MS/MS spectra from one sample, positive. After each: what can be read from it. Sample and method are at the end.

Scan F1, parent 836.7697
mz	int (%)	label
69.0698	3
71.0854	3
81.0700	5	C6H9+
83.0853	6	C6H11+
85.1009	4
95.0852	8	C7H11+
97.1009	4
109.1009	6	C8H13+
123.1164	4
225.2203	2
237.2219	2
239.2357	6	C16H31O+
265.2522	4
523.4688	10	C33H63O4+
535.4680	3
537.4859	57	C34H65O4+
549.4862	25	C35H65O4+
551.5017	13	C35H67O4+
563.5016	100	C36H67O4+
565.5159	17	C36H69O4+
577.5169	45	C37H69O4+
591.5335	19	C38H71O4+
What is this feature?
Level 3: TG 49:1 | C52H98O6 | [M+NH4]+.

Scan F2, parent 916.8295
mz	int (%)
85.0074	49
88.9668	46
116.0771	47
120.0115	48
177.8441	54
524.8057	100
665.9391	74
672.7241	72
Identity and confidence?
No confident match or formula.

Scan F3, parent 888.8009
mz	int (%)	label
83.0856	6	C6H11+
95.0855	10	C7H11+
128.1182	7
313.2733	10	C19H37O3+
428.6969	8
554.9160	8
577.5186	54	C37H69O4+
589.5166	100	C38H69O4+
591.5328	26	C38H71O4+
601.5192	11	C39H69O4+
603.5344	28	C39H71O4+
615.5328	26	C40H71O4+
808.3579	7
Annotation?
Lipid: TG 53:3 (C56H102O6, [M+NH4]+). Only the total of carbons and double bonds is known.

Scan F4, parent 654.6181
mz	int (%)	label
52.0382	8
161.1309	19	C12H17+
262.9063	95
286.8512	9
316.0469	10
341.6912	10
360.8818	13
364.9024	11
369.3504	100	C27H45+
498.8626	11
586.8671	10
What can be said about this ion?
CE 17:1, C44H76O2, [M+NH4]+; cholesteryl ester by its class-specific fragments.

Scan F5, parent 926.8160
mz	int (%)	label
67.0540	10	C5H7+
71.0853	13	C5H11+
81.0695	10	C6H9+
93.0689	14	C7H9+
95.0851	27	C7H11+
97.1011	13	C7H13+
109.1008	12	C8H13+
119.0849	16	C9H11+
131.0854	11	C10H11+
133.1013	11	C10H13+
135.1163	12	C10H15+
201.1634	11	C15H21+
203.1790	41	C15H23+
264.1989	10
269.2260	23	C20H29+
287.2358	29	C20H31O+
339.2878	16	C21H39O3+
341.3030	15	C21H41O3+
441.3059	10	C24H43NO6+•
579.5314	54	C37H71O4+
605.5479	100	C39H73O4+
625.5211	61
627.5273	27
644.6772	12
653.5438	34
653.6427	11	C42H85O4+
843.4188	11
846.1135	12
What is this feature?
[M+NH4]+ of TG 56:5, C59H104O6 (rule-based lipid annotation).

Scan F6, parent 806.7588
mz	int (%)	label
56.0648	6
69.0699	8	C5H9+
71.0857	8	C5H11+
134.0860	8
523.4694	17	C33H63O4+
549.4861	100	C35H65O4+
634.1097	8
646.6647	8
689.8099	9
732.5581	7
733.3339	9
Identity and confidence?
Ion C51H100NO5+, likely [M+NH4]+ of C51H96O5; structure open.

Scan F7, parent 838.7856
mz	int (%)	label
75.9636	6
95.0850	9	C7H11+
194.0975	8
214.1423	8	C11H20NO3+
257.2154	8
299.3289	8	C20H43O+
465.8103	7
537.0505	9
538.4922	12
551.4991	25
552.5054	61
565.5184	59	C36H69O4+
566.5206	100
567.1387	9
580.0980	8
722.4635	9
729.6327	9
830.8566	8
Best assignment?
Lipid: TG 49:0 (C52H100O6, [M+NH4]+). Only the total of carbons and double bonds is known.

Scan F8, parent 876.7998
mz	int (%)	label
81.0696	4
83.0851	3
95.0852	5	C7H11+
97.1007	3
109.1009	2
123.1160	2
239.2358	4
265.2513	5	C18H33O+
339.2888	3
575.5009	8	C37H67O4+
577.5168	100	C37H69O4+
579.5327	2
603.5326	47	C39H71O4+
605.5474	7	C39H73O4+
What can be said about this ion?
Level 3: TG 52:2 | C55H102O6 | [M+NH4]+. Sum composition; the individual chains are not resolved.

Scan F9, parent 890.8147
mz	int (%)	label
69.0698	2
81.0697	3
83.0851	3
95.0851	4	C7H11+
97.1010	3
109.1008	3
265.2510	6	C18H33O+
563.5057	2
577.5175	5	C37H69O4+
591.5325	100	C38H71O4+
603.5325	45	C39H71O4+
617.5522	4
619.5644	2
What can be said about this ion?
[M+NH4]+ of TG 53:2, C56H104O6 (rule-based lipid annotation).

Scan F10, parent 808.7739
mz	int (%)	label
57.0336	13	C3H5O+
57.0701	28	C4H9+
69.0697	15	C5H9+
71.0854	17	C5H11+
83.0852	16	C6H11+
85.1009	18	C6H13+
95.0853	8	C7H11+
97.1008	15	C7H13+
111.1165	15	C8H15+
143.1165	6
237.7333	5
244.9290	5
312.7197	6
509.4921	22	C33H65O3+
523.4692	20	C33H63O4+
535.5068	100	C35H67O3+
537.5180	18
549.4830	16
563.5380	88	C37H71O3+
664.5695	7
756.6146	7
What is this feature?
Ion C51H102NO5+, likely [M+NH4]+ of C51H98O5; structure open.

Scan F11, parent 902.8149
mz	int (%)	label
67.0543	2
67.0597	4
69.0699	2
81.0696	5	C6H9+
83.0851	4
95.0852	5	C7H11+
97.1009	4
109.1008	3
111.1167	2
121.1010	3
123.1164	3
135.1165	2
247.2420	2
265.2509	8	C18H33O+
273.2570	2
289.2530	2
313.2733	4	C19H37O3+
339.2881	7	C21H39O3+
551.5010	2
575.5028	3
577.5167	27	C37H69O4+
579.5333	6	C37H71O4+
601.5171	16	C39H69O4+
603.5328	100	C39H71O4+
605.5480	11	C39H73O4+
629.5477	18	C41H73O4+
631.5631	3
Which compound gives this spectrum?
[M+NH4]+ of TG 54:3, C57H104O6 (rule-based lipid annotation).

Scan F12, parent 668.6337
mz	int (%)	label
82.0443	4
111.1163	5	C8H15+
146.9812	4
147.1161	8	C11H15+
149.1319	6	C11H17+
161.1323	9	C12H17+
175.1477	7	C13H19+
184.2076	3
198.8611	4
203.1792	5	C15H23+
243.2091	6	C18H27+
369.3057	7
369.3499	100	C27H45+
390.2699	4
422.2739	4
582.0582	4
What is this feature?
CE 18:1, C45H78O2, [M+NH4]+; cholesteryl ester by its class-specific fragments.

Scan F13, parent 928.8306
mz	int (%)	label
69.9498	5
81.0695	9	C6H9+
83.0852	6	C6H11+
93.0695	6	C7H9+
95.0852	11	C7H11+
97.1008	6	C7H13+
107.0853	7	C8H11+
109.1008	9	C8H13+
121.1005	6	C9H13+
135.1164	8	C10H15+
137.1317	4
149.1315	7	C11H17+
163.1472	3
175.1467	5	C13H19+
265.2515	10	C18H33O+
271.1792	3
271.2411	8	C20H31+
289.2503	12
317.2793	4
339.2879	13	C21H39O3+
577.5187	28	C37H69O4+
601.5151	5	C39H69O4+
603.5320	41	C39H71O4+
605.5474	41	C39H73O4+
627.5306	43	C41H71O4+
629.5484	100	C41H73O4+
631.5582	5
655.5604	24
Best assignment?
[M+NH4]+ of TG 56:4, C59H106O6 (rule-based lipid annotation). Only the total of carbons and double bonds is known.

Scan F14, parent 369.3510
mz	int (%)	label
71.0854	5	C5H11+
81.0696	8	C6H9+
83.0852	5	C6H11+
95.0853	7	C7H11+
109.1009	10	C8H13+
111.1167	4	C8H15+
121.1003	4	C9H13+
123.1164	4	C9H15+
133.1000	6	C10H13+
135.1163	10	C10H15+
138.0636	3
147.1060	4
147.1158	19	C11H15+
149.1317	9	C11H17+
160.9953	3
161.1314	19	C12H17+
165.1634	3	C12H21+
175.1475	11	C13H19+
189.1637	8	C14H21+
201.1629	3	C15H21+
203.1791	6	C15H23+
215.1790	5	C16H23+
233.2256	6	C17H29+
241.0497	3
243.2111	4
259.2411	3	C19H31+
287.2730	5	C21H35+ (C6H10 lost)
369.3502	100	C27H45+ precursor
Which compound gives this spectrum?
The ion is C27H45+.

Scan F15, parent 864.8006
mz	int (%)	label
67.0542	2
69.0697	3
71.0853	4	C5H11+
81.0696	6	C6H9+
83.0853	5	C6H11+
85.1010	4
95.0851	8	C7H11+
97.1008	5	C7H13+
109.1009	5	C8H13+
111.1163	3
121.1006	2
123.1163	4	C9H15+
239.2362	6	C16H31O+
265.2515	5	C18H33O+
537.4864	2
549.4858	2
551.5019	18	C35H67O4+
563.5013	33	C36H67O4+
565.5168	74	C36H69O4+
577.5170	73	C37H69O4+
579.5325	18	C37H71O4+
591.5325	100	C38H71O4+
593.5480	3
605.5481	8	C39H73O4+
Annotation?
[M+NH4]+ of TG 51:1, C54H102O6 (rule-based lipid annotation).

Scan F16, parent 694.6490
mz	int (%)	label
116.9348	8
135.1156	9	C10H15+
136.0472	8
147.1154	9	C11H15+
170.8465	7
183.1207	8
280.9322	8
369.3504	100	C27H45+
596.9804	8
What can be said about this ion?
cholesteryl ester; CE 20:2; C47H80O2; [M+NH4]+. Double-bond position and branching are not determined.

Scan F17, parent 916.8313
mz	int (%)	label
69.0697	9	C5H9+
95.0854	19	C7H11+
135.1148	14
259.0229	12
265.2498	14
339.2906	16	C24H37N+•
390.2685	12
410.8764	13
508.9412	15
577.5092	18
591.5298	33
603.5314	35	C39H71O4+
605.5487	66	C39H73O4+
615.5358	27
617.5464	100	C40H73O4+
643.5535	13	C41H73NO4+•
Annotation?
[M+NH4]+ of TG 55:3, C58H106O6 (rule-based lipid annotation). Only the total of carbons and double bonds is known.

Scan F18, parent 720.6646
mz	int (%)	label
103.0879	7
147.1171	8	C11H15+
175.1482	9	C13H19+
189.1628	9	C14H21+
350.1403	8
369.3495	100	C27H45+
498.5545	10
524.8022	10
Best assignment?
Fragments are those of a cholesteryl ester. Mass fits CE 22:3, C49H82O2, as [M+NH4]+. Double-bond position and branching are not determined.

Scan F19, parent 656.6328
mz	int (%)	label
52.9858	16
149.1325	23	C11H17+
226.2255	22
369.3507	100	C27H45+
508.8558	21
532.7558	24
569.3655	20
Annotation?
cholesteryl ester; CE 17:0; C44H78O2; [M+NH4]+. The spectrum gives chain length, not branching or attachment site.

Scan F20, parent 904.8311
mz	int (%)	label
67.0543	2
69.0699	3
81.0697	4
83.0852	4
95.0852	5	C7H11+
97.1008	4
109.1009	4	C8H13+
135.1162	2
265.2514	7	C18H33O+
577.5170	32	C37H69O4+
603.5328	42	C39H71O4+
605.5484	100	C39H73O4+
631.5634	24	C41H75O4+
Identity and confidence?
Lipid: TG 54:2 (C57H106O6, [M+NH4]+). Sum composition; the individual chains are not resolved.

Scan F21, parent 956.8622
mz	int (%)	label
73.0645	9	C4H9O+
95.0851	8	C7H11+
107.0934	5
109.1000	6	C8H13+
198.9358	5
200.1746	7
252.8022	6
257.0653	6
265.2522	10	C18H33O+
433.8499	6
552.6652	7
603.5356	51
629.5449	19
631.5602	17
655.8502	6
657.5798	100	C43H77O4+
692.6563	7
777.5178	7
927.5193	6
Annotation?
[M+NH4]+ of TG 58:4, C61H110O6 (rule-based lipid annotation).

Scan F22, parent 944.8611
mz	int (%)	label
149.1316	16	C11H17+
603.5334	32	C39H71O4+
617.5489	64	C40H73O4+
631.5655	71	C41H75O4+
645.5814	100	C42H77O4+
What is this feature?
Lipid: TG 57:3 (C60H110O6, [M+NH4]+). Sum composition; the individual chains are not resolved.

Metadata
Species: Homo sapiens
Acquired on: Thermo Q Exactive Orbitrap
Genotype: THEM6 overexpression
Strain: CWR22res
Extract: butanol-methanol 1:1
Material: prostate cancer cells
This injection: condition: CWR22res_T6_OE; chromatography: Reversed phase; Acquity CSH C18 (100 x 2.1mm, 1.7um)
Data set: THEM6-mediated lipid remodelling sustains stress resistance in cancer (Part 3)
Accession: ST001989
